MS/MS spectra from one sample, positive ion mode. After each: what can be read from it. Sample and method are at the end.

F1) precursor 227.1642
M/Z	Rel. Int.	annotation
209.1643	0.12
199.1105	0.04
195.1372	1.00	C12H19O2+ (CH4O lost)
171.1002	0.05	C9H15O3+ (C4H8 lost)
139.0746	0.13	C8H11O2+ (C5H12O lost)
Assignment: Likely formula C13H22O3 ([M+H]+, ion C13H23O3+). Retention time: 9.2 min.

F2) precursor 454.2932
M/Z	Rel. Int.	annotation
380.1929	0.04
313.2726	1.00	C19H37O3+
282.2786	0.04	C18H36NO+
192.1145	0.04
155.0103	0.08	C3H8O5P+
62.0600	0.04	C2H8NO+
Assignment: [M+H]+ of LPE 16:0, C21H44NO7P (rule-based lipid annotation). Retention time: 9.3 min.

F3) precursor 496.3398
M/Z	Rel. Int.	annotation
496.3441	0.21
478.3277	0.05	C24H49NO6P+ (H2O lost)
184.0727	1.00	C5H15NO4P+
104.1064	0.35	C5H14NO+
Assignment: Lipid: LPC 16:0 (C24H50NO7P, [M+H]+). Branching and the place of the chain on the backbone are not determined. Retention time: 9.3 min.

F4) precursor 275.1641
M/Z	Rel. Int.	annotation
275.1635	1.00	precursor
257.1890	0.01
257.1520	0.01	C17H21O2+ (H2O lost)
247.1693	0.01
243.1380	0.01
229.1951	0.01
229.1582	0.01	C16H21O+ (CH2O2 lost)
219.1016	0.01
215.1797	0.01
215.1430	0.01	C15H19O+ (C2H4O2 lost)
215.1062	0.01	C14H15O2+ (C3H8O lost)
201.1268	0.01	C14H17O+ (C3H6O2 lost)
191.1061	0.01	C12H15O2+ (C5H8O lost)
173.1324	0.01	C13H17+
Assignment: Composition C17H23O3+; not identified further. Retention time: 9.3 min.
Possible structures for C17H22O3 [M+H]+ (probability): Podocarpic acid, CC1(C(=O)O)CCCC2(C)c3cc(O)ccc3CCC12, p=0.15 | none of these, p=0.85

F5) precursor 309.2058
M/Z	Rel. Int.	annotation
309.2053	0.15	precursor
277.1790	0.05	C17H25O3+ (CH4O lost)
253.1427	0.68	C14H21O4+ (C4H8 lost)
221.1166	1.00	C13H17O3+ (C5H12O lost)
203.1061	0.07
197.0804	0.04	C10H13O4+
193.1218	0.13	C12H17O2+
179.1061	0.04	C11H15O2+
175.1113	0.09	C12H15O+
165.0541	0.08	C9H9O3+
115.0385	0.41	C5H7O3+
85.0279	0.19	C4H5O2+
Assignment: Composition C18H29O4+; not identified further. Retention time: 9.4 min.

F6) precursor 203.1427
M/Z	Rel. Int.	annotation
203.1421	1.00	precursor
185.1319	0.09	C14H17+ (H2O lost)
175.1112	0.04	C12H15O+ (C2H4 lost)
170.1083	0.01
162.0989	0.01
161.1314	0.01	C12H17+ (C2H2O lost)
161.0956	0.18	C11H13O+ (C3H6 lost)
157.1008	0.01	C12H13+ (C2H6O lost)
Assignment: Composition C14H19O+; not identified further. Retention time: 9.4 min.

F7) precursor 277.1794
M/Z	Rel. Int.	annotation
277.1791	1.00	precursor
263.0204	0.07
259.1684	0.09	C17H23O2+ (H2O lost)
249.0413	0.05
235.1675	0.05	C15H23O2+ (C2H2O lost)
221.1165	0.90	C13H17O3+ (C4H8 lost)
219.1372	0.40	C14H19O2+ (C3H6O lost)
203.1059	0.11	C13H15O2+ (C4H10O lost)
193.1216	0.04	C12H17O2+ (C5H8O lost)
175.1112	0.08	C12H15O+
165.0540	0.12	C9H9O3+
163.0748	0.22	C10H11O2+
161.0953	0.06	C11H13O+
161.0593	0.08	C10H9O2+
57.0695	0.04	C4H9+
Assignment: Composition C17H25O3+; not identified further. Retention time: 9.4 min.

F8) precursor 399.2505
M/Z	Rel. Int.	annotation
299.1610	0.16	C12H28O6P+
243.0983	0.04	C8H20O6P+
200.0757	0.05
199.0724	1.00	C6H16O5P+
143.0099	0.23	C2H8O5P+
124.9994	0.06	C2H6O4P+
101.0956	0.30	C6H13O+
98.9837	0.09	H4O4P+
83.0850	0.17	C6H11+
57.0695	0.15	C4H9+
55.0539	0.05
Assignment: Neutral formula C18H39O7P ([M+H]+); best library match Tri(butoxyethyl)phosphate, SMILES CCCCOCCOP(=O)(OCCOCCCC)OCCOCCCC. (Organic phosphoric acids and derivatives). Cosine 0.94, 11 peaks. Retention time: 9.6 min.

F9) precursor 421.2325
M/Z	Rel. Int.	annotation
421.2314	1.00	precursor
322.1461	0.08
321.1428	0.77	C12H27NaO6P+
221.0544	0.18	C6H15NaO5P+
203.0439	0.11	C6H13NaO4P+
146.9813	0.38	C2H5NaO4P+
Assignment: Likely formula C18H39O7P ([M+Na]+, ion C18H39NaO7P+). Class: Organic phosphoric acids and derivatives. Retention time: 9.6 min.
Possible structures for C18H39O7P [M+Na]+ (probability): Tri(butoxyethyl)phosphate, CCCCOCCOP(=O)(OCCOCCCC)OCCOCCCC, p=0.17 | none of these, p=0.83

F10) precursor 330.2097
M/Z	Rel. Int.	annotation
330.2087	0.06	precursor
270.1879	0.33	C15H28NOS+ (C2H4O2 lost)
246.1515	0.32	C12H24NO2S+ (C5H8O lost)
229.1250	0.85	C12H21O2S+
215.1093	0.06	C11H19O2S+
186.1305	0.21	C10H20NS+
169.1040	1.00	C10H17S+
135.1163	0.05	C10H15+
102.0909	0.07	C5H12NO+
57.0695	0.05	C4H9+
Assignment: Likely formula C17H31NO3S ([M+H]+, ion C17H32NO3S+). Class: Carboxylic acids and derivatives. Retention time: 9.6 min.

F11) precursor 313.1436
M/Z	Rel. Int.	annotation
313.1436	0.41	precursor
295.2025	0.04
295.1667	0.05
285.1834	0.04
285.1470	0.12	C18H21O3+ (CO lost)
281.1522	0.07
271.1669	0.05
257.1522	0.04	C17H21O2+ (C2O2 lost)
253.1584	0.09
253.1201	0.05
239.1429	0.07	C17H19O+ (C2H2O3 lost)
229.0847	0.14	C14H13O3+ (C5H8O lost)
218.1297	0.12	C14H18O2+•
217.1206	0.04	C14H17O2+ (C5H4O2 lost)
211.1319	0.04
185.0961	0.04	C13H13O+
175.0746	0.07	C11H11O2+
149.0228	0.61	C8H5O3+
109.1005	0.06	C8H13+
95.0851	0.07	C7H11+
95.0122	0.06	C5H3O2+
91.0537	1.00	C7H7+
85.1004	0.04	C6H13+
81.0694	0.05	C6H9+
71.0851	0.06	C5H11+
Assignment: Composition C19H21O4+; not identified further. Retention time: 9.7 min.

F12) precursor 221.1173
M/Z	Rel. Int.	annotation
221.1165	1.00	precursor
203.1062	0.02	C13H15O2+ (H2O lost)
193.1219	0.15	C12H17O2+ (CO lost)
179.1062	0.08	C11H15O2+ (C2H2O lost)
175.1113	0.02	C12H15O+ (CH2O2 lost)
165.0542	0.23	C9H9O3+ (C4H8 lost)
151.1113	0.02	C10H15O+ (C3H2O2 lost)
137.0593	0.07	C8H9O2+ (C5H8O lost)
133.1007	0.01	C10H13+ (C3H4O3 lost)
125.0592	0.01	C7H9O2+ (C6H8O lost)
Assignment: Composition C13H17O3+; not identified further. Retention time: 9.7 min.

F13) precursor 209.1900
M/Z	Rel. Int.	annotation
209.1891	1.00	precursor
191.1787	0.01	C14H23+ (H2O lost)
191.1062	0.01
153.1269	0.02	C10H17O+ (C4H8 lost)
153.0541	0.01
149.1315	0.01	C11H17+ (C3H8O lost)
139.1112	0.05	C9H15O+ (C5H10 lost)
135.1164	0.01	C10H15+ (C4H10O lost)
125.0955	0.03	C8H13O+ (C6H12 lost)
121.1008	0.01	C9H13+ (C5H12O lost)
111.0799	0.02	C7H11O+ (C7H14 lost)
109.1009	0.01	C8H13+
107.0851	0.01	C8H11+
97.0642	0.02	C6H9O+
95.0849	0.01	C7H11+
83.0851	0.01	C6H11+
83.0485	0.01	C5H7O+
69.0695	0.01	C5H9+
69.0331	0.03	C4H5O+
Assignment: Likely formula C14H24O ([M+H]+, ion C14H25O+). Retention time: 9.7 min.

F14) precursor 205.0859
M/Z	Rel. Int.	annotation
205.0846	1.00	precursor
190.0769	0.06
187.1477	0.09
187.1107	0.11
187.0738	0.06	C12H11O2+ (H2O lost)
177.1273	0.13
177.0903	0.20	C11H13O2+ (CO lost)
173.0949	0.05
163.1471	0.07
163.1111	0.15
163.1003	0.06
163.0745	0.11	C10H11O2+ (C2H2O lost)
161.1317	0.06
161.0946	0.06	C11H13O+ (CO2 lost)
159.1160	0.15
159.0793	0.10	C11H11O+ (CH2O2 lost)
149.1316	0.07
149.0952	0.13	C10H13O+ (C2O2 lost)
145.1005	0.21
145.0643	0.06	C10H9O+ (C2H4O2 lost)
135.1162	0.12
135.0798	0.16	C9H11O+ (C3H2O2 lost)
133.1010	0.08	C10H13+ (C2O3 lost)
131.0847	0.14	C10H11+ (C2H2O3 lost)
121.1005	0.10	C9H13+ (C3O3 lost)
121.0641	0.08	C8H9O+ (C4H4O2 lost)
107.0848	0.07	C8H11+ (C4H2O3 lost)
95.0852	0.05
Assignment: Composition C12H13O3+; not identified further. Possibly formed in the source. Retention time: 9.8 min.

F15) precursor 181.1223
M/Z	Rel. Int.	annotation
181.1216	1.00	precursor
166.0981	0.01	C10H14O2+•
163.1112	0.01	C11H15O+ (H2O lost)
121.1009	0.01	C9H13+ (C2H4O2 lost)
Assignment: Likely formula C11H16O2 ([M+H]+, ion C11H17O2+). Retention time: 9.8 min.
Possible structures for C11H16O2 [M+H]+ (probability): Dihydroactinidiolide, CC1(C)CCCC2(C)OC(=O)C=C12, p=0.37 | none of these, p=0.63

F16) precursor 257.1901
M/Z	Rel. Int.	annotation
257.1892	1.00	precursor
239.1790	0.03	C18H23+ (H2O lost)
229.1944	0.06	C17H25+ (CO lost)
215.1788	0.09	C16H23+ (C2H2O lost)
215.1426	0.02	C15H19O+ (C3H6 lost)
213.1632	0.01	C16H21+ (C2H4O lost)
201.1629	0.02	C15H21+ (C3H4O lost)
201.1268	0.04	C14H17O+ (C4H8 lost)
199.1479	0.02	C15H19+ (C3H6O lost)
197.1316	0.01	C15H17+ (C3H8O lost)
187.1477	0.04	C14H19+ (C4H6O lost)
187.1116	0.02	C13H15O+ (C5H10 lost)
185.1317	0.01	C14H17+ (C4H8O lost)
173.1320	0.16	C13H17+ (C5H8O lost)
173.0956	0.02	C12H13O+ (C6H12 lost)
171.1164	0.05	C13H15+ (C5H10O lost)
162.1396	0.01
161.1319	0.05	C12H17+ (C6H8O lost)
159.1165	0.02	C12H15+ (C6H10O lost)
147.1165	0.01	C11H15+
145.1006	0.02	C11H13+
137.0957	0.02	C9H13O+
135.1164	0.12	C10H15+
133.1007	0.02	C10H13+
131.0851	0.02	C10H11+
123.0800	0.05	C8H11O+
121.1008	0.01	C9H13+
95.0852	0.02	C7H11+
Assignment: Composition C18H25O+; not identified further. Retention time: 9.9 min.

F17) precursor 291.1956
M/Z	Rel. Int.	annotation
291.1954	0.16	precursor
259.1686	0.55	C17H23O2+ (CH4O lost)
249.1842	0.11	C16H25O2+ (C2H2O lost)
235.1322	0.55	C14H19O3+ (C4H8 lost)
203.1061	1.00	C13H15O2+ (C5H12O lost)
179.0698	0.66	C10H11O3+
147.0436	0.30	C9H7O2+
57.0696	0.04	C4H9+
Assignment: Composition C18H27O3+; not identified further. Class: Cinnamic acids and derivatives. Retention time: 10.0 min.

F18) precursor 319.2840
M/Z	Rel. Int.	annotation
301.2875	0.10
151.0960	0.40	C6H15O4+
135.1163	0.04
133.0854	0.24
130.0858	0.04
123.1163	0.07
121.1007	0.05
109.1007	0.10
107.0697	0.13	C4H11O3+
97.1007	0.06	C7H13+
95.0849	0.12
89.0592	1.00
85.1007	0.20	C6H13+
81.0692	0.06
71.0851	0.23	C5H11+
57.0695	0.10	C4H9+
Assignment: C18H38O4, [M+H]+: Triethylene Glycol Monododecyl Ether or an isomer (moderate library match). CCCCCCCCCCCCOCCOCCOCCO Branching and double-bond position are not determined by this spectrum. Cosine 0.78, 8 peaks. Retention time: 10.2 min.

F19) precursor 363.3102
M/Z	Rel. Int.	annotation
345.2422	0.17
331.1205	0.05
195.1220	0.19	C8H19O5+
191.1053	0.14
177.1112	0.07
151.0959	0.10	C6H15O4+
149.0955	0.12
133.0853	0.57
107.0697	0.14	C4H11O3+
97.1003	0.06	C7H13+
89.0591	1.00
85.1004	0.19	C6H13+
71.0850	0.19	C5H11+
57.0695	0.12	C4H9+
Assignment: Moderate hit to 3,6,9,12-Tetraoxatetracosan-1-ol, C(COCCOCCCCCCCCCCCC)OCCOCCO; C20H42O5 as [M+H]+. The formula is firmer than the structure. Chain isomers are possible. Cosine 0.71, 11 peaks. Retention time: 10.2 min.

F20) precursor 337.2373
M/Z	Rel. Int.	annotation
320.3013	0.05
221.1527	1.00	C14H21O2+
Assignment: Likely formula C20H32O4 ([M+H]+, ion C20H33O4+). Retention time: 10.2 min.

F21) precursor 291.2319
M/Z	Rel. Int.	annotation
291.2309	0.46	precursor
235.1686	0.21	C15H23O2+ (C4H8 lost)
180.1093	0.06
179.1061	1.00	C11H15O2+
Assignment: Composition C19H31O2+; not identified further. Retention time: 10.2 min.

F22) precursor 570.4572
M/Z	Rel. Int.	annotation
570.4507	0.08	precursor
371.2246	0.05
177.1112	0.23	C8H17O4+
133.0852	1.00	C6H13O3+
107.0695	0.08	C4H11O3+
89.0591	0.86	C4H9O2+
Assignment: Likely formula C29H60O9 ([M+NH4]+, ion C29H64NO9+). Class: Organooxygen compounds. Retention time: 10.3 min.
Possible structures for C29H60O9 [M+NH4]+ (probability): CCCCCCCCCCCC(C)OCCOCCOCCOCCOCCOCCOCCOCCO, p=0.26 | CCCCCCCCCCCCCOCCOCCOCCOCCOCCOCCOCCOCCO, p=0.14 | CCCCCCCCCCC(CC)OCCOCCOCCOCCOCCOCCOCCOCCO (in silico), p=0.04 | CCCCCCC(CCCCCC)OCCOCCOCCOCCOCCOCCOCCOCCO (in silico), p=0.03 | none of these, p=0.53

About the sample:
Source given for the study: environmental samples
Instrument: LTQ Orbitrap Elite
Sample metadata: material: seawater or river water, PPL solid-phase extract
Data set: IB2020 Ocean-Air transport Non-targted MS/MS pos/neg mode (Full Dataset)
